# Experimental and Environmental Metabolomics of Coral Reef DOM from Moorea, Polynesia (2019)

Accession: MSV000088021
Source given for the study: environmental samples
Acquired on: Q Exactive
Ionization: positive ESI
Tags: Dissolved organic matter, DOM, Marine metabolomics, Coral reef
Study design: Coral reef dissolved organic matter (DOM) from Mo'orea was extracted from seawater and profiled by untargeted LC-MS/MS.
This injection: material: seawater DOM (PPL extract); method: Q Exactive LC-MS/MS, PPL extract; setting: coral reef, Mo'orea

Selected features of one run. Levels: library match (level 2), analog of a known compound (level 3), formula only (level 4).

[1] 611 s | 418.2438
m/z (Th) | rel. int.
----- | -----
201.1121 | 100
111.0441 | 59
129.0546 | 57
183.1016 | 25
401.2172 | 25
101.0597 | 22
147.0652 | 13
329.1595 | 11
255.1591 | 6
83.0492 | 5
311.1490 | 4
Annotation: C20H32O8, [M+NH4]+: (AA-BD)2 cylic or an isomer (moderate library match). O=C1CCCCC(=O)OCCCCOC(=O)CCCCC(=O)OCCCCO1.
Peak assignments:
  83.0492 C5H7O+
  101.0597 C5H9O2+
  111.0441 C6H7O2+
  147.0652 C6H11O4+
  183.1016 C10H15O3+
  201.1121 C10H17O4+
  255.1591 C14H23O4+
  401.2172 C20H33O8+ loss of NH3

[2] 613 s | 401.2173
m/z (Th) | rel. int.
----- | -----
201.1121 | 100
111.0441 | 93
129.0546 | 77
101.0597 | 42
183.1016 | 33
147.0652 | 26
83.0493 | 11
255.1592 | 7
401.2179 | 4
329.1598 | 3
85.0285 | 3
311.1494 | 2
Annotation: Ion formula C20H33O8+; adduct and structure open. Likely class: Carboxylic acids and derivatives. Confidence 1.00.
Peak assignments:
  83.0493 C5H7O+
  101.0597 C5H9O2+
  111.0441 C6H7O2+
  147.0652 C6H11O4+
  183.1016 C10H15O3+
  201.1121 C10H17O4+
  255.1592 C14H23O4+
  401.2179 C20H33O8+ precursor

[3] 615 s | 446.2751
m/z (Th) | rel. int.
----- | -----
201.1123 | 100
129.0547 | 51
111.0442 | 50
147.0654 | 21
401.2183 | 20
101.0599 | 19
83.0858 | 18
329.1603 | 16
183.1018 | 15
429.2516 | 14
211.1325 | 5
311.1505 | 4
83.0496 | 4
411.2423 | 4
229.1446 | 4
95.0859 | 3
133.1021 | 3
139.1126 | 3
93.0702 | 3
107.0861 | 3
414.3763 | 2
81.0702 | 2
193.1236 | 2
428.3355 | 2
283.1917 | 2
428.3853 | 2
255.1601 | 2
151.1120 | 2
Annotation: C22H40NO8+; most likely C22H36O8 as [M+NH4]+. No structure assigned. Confidence 0.98.
Peak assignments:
  83.0496 C5H7O+
  83.0858 C6H11+
  101.0599 C5H9O2+
  111.0442 C6H7O2+
  147.0654 C6H11O4+
  183.1018 C10H15O3+
  201.1123 C10H17O4+
  211.1325 C12H19O3+
  329.1603 C16H25O7+
  401.2183 C20H33O8+ loss of C2H7N

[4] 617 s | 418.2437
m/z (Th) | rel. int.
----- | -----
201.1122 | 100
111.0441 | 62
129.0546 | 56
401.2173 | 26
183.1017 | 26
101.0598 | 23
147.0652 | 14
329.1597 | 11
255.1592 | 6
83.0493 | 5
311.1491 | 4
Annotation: Tentative: (AA-BD)2 cylic (C20H32O8, [M+NH4]+), O=C1CCCCC(=O)OCCCCOC(=O)CCCCC(=O)OCCCCO1, or a close isomer.
Peak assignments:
  83.0493 C5H7O+
  101.0598 C5H9O2+
  111.0441 C6H7O2+
  147.0652 C6H11O4+
  183.1017 C10H15O3+
  201.1122 C10H17O4+
  255.1592 C14H23O4+
  401.2173 C20H33O8+ loss of NH3

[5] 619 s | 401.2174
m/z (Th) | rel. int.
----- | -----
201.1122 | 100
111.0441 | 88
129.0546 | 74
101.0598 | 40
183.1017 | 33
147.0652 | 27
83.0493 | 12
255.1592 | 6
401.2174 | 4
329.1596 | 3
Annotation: Ion formula C20H33O8+; adduct and structure open. Likely class: Carboxylic acids and derivatives. Confidence 1.00.
Peak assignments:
  83.0493 C5H7O+
  101.0598 C5H9O2+
  111.0441 C6H7O2+
  147.0652 C6H11O4+
  183.1017 C10H15O3+
  201.1122 C10H17O4+
  255.1592 C14H23O4+
  401.2174 C20H33O8+ precursor

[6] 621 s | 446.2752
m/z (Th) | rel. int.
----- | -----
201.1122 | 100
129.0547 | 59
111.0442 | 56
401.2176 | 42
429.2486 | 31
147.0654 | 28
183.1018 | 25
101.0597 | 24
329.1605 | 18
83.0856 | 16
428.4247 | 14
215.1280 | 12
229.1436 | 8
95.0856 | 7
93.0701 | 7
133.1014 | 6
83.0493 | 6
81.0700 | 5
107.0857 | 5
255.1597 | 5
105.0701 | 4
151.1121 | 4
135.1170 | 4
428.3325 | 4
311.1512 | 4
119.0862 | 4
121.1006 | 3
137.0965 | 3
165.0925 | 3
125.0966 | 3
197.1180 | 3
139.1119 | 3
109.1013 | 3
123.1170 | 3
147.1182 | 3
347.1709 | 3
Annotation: C22H40NO8+; most likely C22H36O8 as [M+NH4]+. No structure assigned. Confidence 0.96.
Peak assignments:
  81.0700 C6H9+
  83.0493 C5H7O+
  83.0856 C6H11+
  93.0701 C7H9+
  95.0856 C7H11+
  101.0597 C5H9O2+
  105.0701 C8H9+
  107.0857 C8H11+
  111.0442 C6H7O2+
  133.1014 C10H13+
  147.0654 C6H11O4+
  151.1121 C10H15O+
  183.1018 C10H15O3+
  201.1122 C10H17O4+
  215.1280 C11H19O4+
  229.1436 C12H21O4+
  255.1597 C14H23O4+
  329.1605 C16H25O7+
  401.2176 C20H33O8+ loss of C2H7N
  429.2486 C22H37O8+ loss of NH3

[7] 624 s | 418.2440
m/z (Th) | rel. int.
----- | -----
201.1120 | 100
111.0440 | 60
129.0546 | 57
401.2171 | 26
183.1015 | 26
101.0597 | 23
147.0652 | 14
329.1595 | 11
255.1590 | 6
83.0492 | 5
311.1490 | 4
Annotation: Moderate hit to (AA-BD)2 cylic, O=C1CCCCC(=O)OCCCCOC(=O)CCCCC(=O)OCCCCO1; C20H32O8 as [M+NH4]+. The formula is firmer than the structure.
Peak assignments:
  83.0492 C5H7O+
  101.0597 C5H9O2+
  111.0440 C6H7O2+
  147.0652 C6H11O4+
  183.1015 C10H15O3+
  201.1120 C10H17O4+
  255.1590 C14H23O4+
  401.2171 C20H33O8+ loss of NH3

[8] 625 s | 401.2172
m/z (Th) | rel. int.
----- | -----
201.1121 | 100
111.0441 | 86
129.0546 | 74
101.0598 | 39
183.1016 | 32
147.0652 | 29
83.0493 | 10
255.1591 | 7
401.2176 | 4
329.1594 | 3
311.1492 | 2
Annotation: Ion formula C20H33O8+; adduct and structure open. Likely class: Carboxylic acids and derivatives. Confidence 1.00.
Peak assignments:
  83.0493 C5H7O+
  101.0598 C5H9O2+
  111.0441 C6H7O2+
  147.0652 C6H11O4+
  183.1016 C10H15O3+
  201.1121 C10H17O4+
  255.1591 C14H23O4+
  401.2176 C20H33O8+ precursor

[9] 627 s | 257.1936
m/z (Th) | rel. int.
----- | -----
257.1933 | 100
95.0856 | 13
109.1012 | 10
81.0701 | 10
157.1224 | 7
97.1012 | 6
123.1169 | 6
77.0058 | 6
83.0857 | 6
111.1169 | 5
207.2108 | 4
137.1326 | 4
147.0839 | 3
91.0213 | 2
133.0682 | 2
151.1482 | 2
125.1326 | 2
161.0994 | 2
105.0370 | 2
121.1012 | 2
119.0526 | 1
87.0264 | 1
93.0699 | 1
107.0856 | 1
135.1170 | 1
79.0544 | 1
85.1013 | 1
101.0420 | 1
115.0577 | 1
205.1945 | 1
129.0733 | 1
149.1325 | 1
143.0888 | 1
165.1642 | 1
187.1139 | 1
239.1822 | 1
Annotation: Ion formula C15H29OS+; adduct and structure open. Confidence 0.95.
Peak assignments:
  77.0058 C2H5OS+
  79.0544 C6H7+
  81.0701 C6H9+
  83.0857 C6H11+
  85.1013 C6H13+
  87.0264 C4H7S+
  91.0213 C3H7OS+
  93.0699 C7H9+
  95.0856 C7H11+
  97.1012 C7H13+
  101.0420 C5H9S+
  105.0370 C4H9OS+
  107.0856 C8H11+
  109.1012 C8H13+
  111.1169 C8H15+
  115.0577 C6H11S+
  119.0526 C5H11OS+
  121.1012 C9H13+
  123.1169 C9H15+
  125.1326 C9H17+
  129.0733 C7H13S+
  133.0682 C6H13OS+
  135.1170 C10H15+
  137.1326 C10H17+
  143.0888 C8H15S+
  147.0839 C7H15OS+
  149.1325 C11H17+
  151.1482 C11H19+
  161.0994 C8H17OS+ loss of C7H12
  165.1642 C12H21+ loss of C3H8OS
  205.1945 C15H25+ loss of H4OS
  207.2108 C15H27+ loss of H2OS
  239.1822 C15H27S+ loss of H2O
  257.1933 C15H29OS+ precursor

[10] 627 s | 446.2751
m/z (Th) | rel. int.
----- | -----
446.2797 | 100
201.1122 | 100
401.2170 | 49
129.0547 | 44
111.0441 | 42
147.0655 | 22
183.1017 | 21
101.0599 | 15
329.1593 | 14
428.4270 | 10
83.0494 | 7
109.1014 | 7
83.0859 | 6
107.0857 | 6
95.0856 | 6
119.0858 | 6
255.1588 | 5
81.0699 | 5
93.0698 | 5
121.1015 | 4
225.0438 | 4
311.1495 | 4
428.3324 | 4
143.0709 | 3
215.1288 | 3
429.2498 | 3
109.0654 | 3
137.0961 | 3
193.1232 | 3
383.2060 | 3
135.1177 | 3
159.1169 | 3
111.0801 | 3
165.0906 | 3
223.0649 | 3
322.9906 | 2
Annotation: Best ion formula, uncertain: C22H40NO8+. Confidence 0.72.
Peak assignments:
  81.0699 C6H9+
  83.0494 C5H7O+
  83.0859 C6H11+
  93.0698 C7H9+
  95.0856 C7H11+
  101.0599 C5H9O2+
  107.0857 C8H11+
  109.1014 C8H13+
  111.0441 C6H7O2+
  119.0858 C9H11+
  121.1015 C9H13+
  147.0655 C6H11O4+
  183.1017 C10H15O3+
  201.1122 C10H17O4+
  255.1588 C14H23O4+
  329.1593 C16H25O7+
  401.2170 C20H33O8+ loss of C2H7N
  446.2797 C22H40NO8+ precursor

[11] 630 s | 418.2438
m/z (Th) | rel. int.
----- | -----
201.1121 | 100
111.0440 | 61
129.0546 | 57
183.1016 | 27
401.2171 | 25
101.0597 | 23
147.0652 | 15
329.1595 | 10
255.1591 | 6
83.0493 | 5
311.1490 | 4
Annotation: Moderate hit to (AA-BD)2 cylic, O=C1CCCCC(=O)OCCCCOC(=O)CCCCC(=O)OCCCCO1; C20H32O8 as [M+NH4]+. The formula is firmer than the structure.
Peak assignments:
  83.0493 C5H7O+
  101.0597 C5H9O2+
  111.0440 C6H7O2+
  147.0652 C6H11O4+
  183.1016 C10H15O3+
  201.1121 C10H17O4+
  255.1591 C14H23O4+
  401.2171 C20H33O8+ loss of NH3

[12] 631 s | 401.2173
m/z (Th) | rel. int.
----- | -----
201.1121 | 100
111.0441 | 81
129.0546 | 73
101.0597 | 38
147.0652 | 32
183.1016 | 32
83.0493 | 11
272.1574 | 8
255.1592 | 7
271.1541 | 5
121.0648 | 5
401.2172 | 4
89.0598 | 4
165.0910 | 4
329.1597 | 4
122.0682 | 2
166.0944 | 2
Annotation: Ion formula C20H33O8+; adduct and structure open. Likely class: Carboxylic acids and derivatives. Confidence 1.00.
Peak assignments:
  83.0493 C5H7O+
  89.0598 C4H9O2+
  101.0597 C5H9O2+
  111.0441 C6H7O2+
  121.0648 C8H9O+
  147.0652 C6H11O4+
  165.0910 C10H13O2+
  183.1016 C10H15O3+
  201.1121 C10H17O4+
  255.1592 C14H23O4+
  271.1541 C14H23O5+
  401.2172 C20H33O8+ precursor

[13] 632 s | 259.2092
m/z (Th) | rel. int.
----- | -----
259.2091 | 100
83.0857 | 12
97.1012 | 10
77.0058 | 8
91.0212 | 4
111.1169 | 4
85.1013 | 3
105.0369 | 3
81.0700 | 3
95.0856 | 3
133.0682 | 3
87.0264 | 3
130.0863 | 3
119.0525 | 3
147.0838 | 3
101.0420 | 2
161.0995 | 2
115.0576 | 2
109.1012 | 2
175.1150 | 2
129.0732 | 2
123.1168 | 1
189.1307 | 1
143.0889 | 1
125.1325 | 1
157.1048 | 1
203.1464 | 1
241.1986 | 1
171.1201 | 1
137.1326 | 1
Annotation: C15H31OS+; most likely C15H30OS as [M+H]+. No structure assigned. Confidence 0.92.
Peak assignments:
  77.0058 C2H5OS+
  81.0700 C6H9+
  83.0857 C6H11+
  85.1013 C6H13+
  87.0264 C4H7S+
  91.0212 C3H7OS+
  95.0856 C7H11+
  97.1012 C7H13+
  101.0420 C5H9S+
  105.0369 C4H9OS+
  109.1012 C8H13+
  111.1169 C8H15+
  115.0576 C6H11S+
  119.0525 C5H11OS+
  123.1168 C9H15+
  125.1325 C9H17+
  129.0732 C7H13S+
  133.0682 C6H13OS+
  137.1326 C10H17+
  143.0889 C8H15S+
  147.0838 C7H15OS+
  157.1048 C9H17S+
  161.0995 C8H17OS+ loss of C7H14
  171.1201 C10H19S+ loss of C5H12O
  175.1150 C9H19OS+ loss of C6H12
  189.1307 C10H21OS+ loss of C5H10
  203.1464 C11H23OS+ loss of C4H8
  241.1986 C15H29S+ loss of H2O
  259.2091 C15H31OS+ precursor

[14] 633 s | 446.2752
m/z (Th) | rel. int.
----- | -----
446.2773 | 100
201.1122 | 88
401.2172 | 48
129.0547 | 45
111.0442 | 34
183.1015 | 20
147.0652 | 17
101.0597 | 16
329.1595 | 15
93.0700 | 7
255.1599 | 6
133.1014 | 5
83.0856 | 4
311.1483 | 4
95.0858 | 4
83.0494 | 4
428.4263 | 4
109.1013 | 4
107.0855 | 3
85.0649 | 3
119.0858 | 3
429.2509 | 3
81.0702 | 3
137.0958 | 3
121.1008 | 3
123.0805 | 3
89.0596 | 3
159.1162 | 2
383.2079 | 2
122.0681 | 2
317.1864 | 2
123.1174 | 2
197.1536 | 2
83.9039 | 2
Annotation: Best ion formula, uncertain: C22H40NO8+. Confidence 0.72.
Peak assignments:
  83.0494 C5H7O+
  83.0856 C6H11+
  93.0700 C7H9+
  95.0858 C7H11+
  101.0597 C5H9O2+
  109.1013 C8H13+
  111.0442 C6H7O2+
  133.1014 C10H13+
  147.0652 C6H11O4+
  183.1015 C10H15O3+
  201.1122 C10H17O4+
  255.1599 C14H23O4+
  329.1595 C16H25O7+
  401.2172 C20H33O8+ loss of C2H7N
  446.2773 C22H40NO8+ precursor

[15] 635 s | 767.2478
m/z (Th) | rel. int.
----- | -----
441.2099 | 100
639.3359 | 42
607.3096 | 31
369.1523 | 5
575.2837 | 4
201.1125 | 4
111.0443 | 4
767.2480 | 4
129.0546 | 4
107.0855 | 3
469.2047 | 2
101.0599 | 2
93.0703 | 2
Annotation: No confident match or formula.

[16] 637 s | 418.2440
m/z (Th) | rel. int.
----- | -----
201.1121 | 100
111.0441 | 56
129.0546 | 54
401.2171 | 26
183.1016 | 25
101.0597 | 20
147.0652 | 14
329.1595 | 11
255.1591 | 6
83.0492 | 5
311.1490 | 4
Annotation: Formula C20H32O8, ion [M+NH4]+. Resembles (AA-BD)2 cylic (O=C1CCCCC(=O)OCCCCOC(=O)CCCCC(=O)OCCCCO1) but not peak for peak; possibly an isomer.
Peak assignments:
  83.0492 C5H7O+
  101.0597 C5H9O2+
  111.0441 C6H7O2+
  147.0652 C6H11O4+
  183.1016 C10H15O3+
  201.1121 C10H17O4+
  255.1591 C14H23O4+
  401.2171 C20H33O8+ loss of NH3

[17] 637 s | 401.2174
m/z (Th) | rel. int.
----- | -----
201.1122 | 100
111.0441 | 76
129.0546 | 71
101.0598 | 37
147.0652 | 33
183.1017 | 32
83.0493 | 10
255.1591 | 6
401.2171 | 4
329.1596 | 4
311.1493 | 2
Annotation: Ion formula C20H33O8+; adduct and structure open. Likely class: Carboxylic acids and derivatives. Confidence 1.00.
Peak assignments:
  83.0493 C5H7O+
  101.0598 C5H9O2+
  111.0441 C6H7O2+
  147.0652 C6H11O4+
  183.1017 C10H15O3+
  201.1122 C10H17O4+
  255.1591 C14H23O4+
  401.2171 C20H33O8+ precursor

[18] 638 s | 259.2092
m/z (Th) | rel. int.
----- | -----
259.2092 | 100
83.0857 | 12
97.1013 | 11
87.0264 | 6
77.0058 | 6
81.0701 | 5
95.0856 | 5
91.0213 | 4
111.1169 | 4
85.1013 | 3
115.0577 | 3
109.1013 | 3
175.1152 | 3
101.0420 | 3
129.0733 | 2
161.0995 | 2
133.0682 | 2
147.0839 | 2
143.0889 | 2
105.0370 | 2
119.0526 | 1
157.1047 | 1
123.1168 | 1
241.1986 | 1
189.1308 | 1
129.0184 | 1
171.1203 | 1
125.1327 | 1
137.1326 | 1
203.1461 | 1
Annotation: C15H31OS+; most likely C15H30OS as [M+H]+. No structure assigned. Confidence 0.92.
Peak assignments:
  77.0058 C2H5OS+
  81.0701 C6H9+
  83.0857 C6H11+
  85.1013 C6H13+
  87.0264 C4H7S+
  91.0213 C3H7OS+
  95.0856 C7H11+
  97.1013 C7H13+
  101.0420 C5H9S+
  105.0370 C4H9OS+
  109.1013 C8H13+
  111.1169 C8H15+
  115.0577 C6H11S+
  119.0526 C5H11OS+
  123.1168 C9H15+
  125.1327 C9H17+
  129.0733 C7H13S+
  133.0682 C6H13OS+
  137.1326 C10H17+
  143.0889 C8H15S+
  147.0839 C7H15OS+
  157.1047 C9H17S+
  161.0995 C8H17OS+ loss of C7H14
  171.1203 C10H19S+ loss of C5H12O
  175.1152 C9H19OS+ loss of C6H12
  189.1308 C10H21OS+ loss of C5H10
  203.1461 C11H23OS+ loss of C4H8
  241.1986 C15H29S+ loss of H2O
  259.2092 C15H31OS+ precursor
